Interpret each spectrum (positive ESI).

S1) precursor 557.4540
557.4536 100 = C34H62NaO4+ (precursor)
359.2927 13 = C24H39O2+
360.2955 4
338.3401 2
345.2757 2 = C21H38NaO2+
221.1494 1 = C12H22NaO2+
339.3505 1
361.3001 1
346.2817 1
297.1294 1
295.1561 1
Identity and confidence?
C34H62NaO4+; most likely C34H62O4 as [M+Na]+. No structure assigned. Class: Fatty Acyls. Another ion of the same compound would help confirm this. Retention time: 470 s.

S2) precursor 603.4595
603.4599 100 = C35H64NaO6+ (precursor)
447.3436 6
402.3706 4
195.0991 3 = C9H16NaO3+
Identity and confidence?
Ion formula C35H64NaO6+; adduct and structure open. Another ion of the same compound would help confirm this. Retention time: 471 s.

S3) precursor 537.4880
265.2521 100 = C18H33O+
247.2420 95 = C18H31+
163.1473 65 = C12H19+
149.1318 54 = C11H17+
153.1268 34 = C10H17O+
248.2441 28
167.1420 28 = C11H19O+
181.1585 27 = C12H21O+
283.2628 26 = C18H35O2+
177.1644 25
191.1787 23 = C14H23+
266.2568 18
209.1896 16 = C14H25O+
339.3267 15
195.1740 14 = C13H23O+
205.1935 13 = C15H25+
151.1479 12 = C11H19+
157.1205 11
What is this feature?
Ion formula C34H65O4+; adduct and structure open. Class: Fatty Acyls. Retention time: 493 s.

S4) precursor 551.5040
265.2525 100 = C18H33O+
247.2421 52 = C18H31+
191.1799 32
167.1434 29 = C11H19O+
149.1318 29 = C11H17+
283.2645 28
177.1619 27
163.1462 24
213.1836 22 = C13H25O2+
209.1894 21 = C14H25O+
195.1732 19 = C13H23O+
248.2446 19
205.1951 18 = C15H25+
266.2567 17
153.1269 16 = C10H17O+
199.1649 13
223.2050 13 = C15H27O+
151.1476 12 = C11H19+
What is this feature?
Ion formula C35H67O4+; adduct and structure open. Class: Fatty Acyls. Retention time: 517 s.

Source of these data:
Acquired on: maXis
Run type: standard
Method: LC-MS/MS, maXis Q-ToF, positive mode
Material: synthetic acyl ester mixture with fatty acid C12:1
Data set: Synthetic mixtures of acyl esters
Keywords: acyl esters, lipid
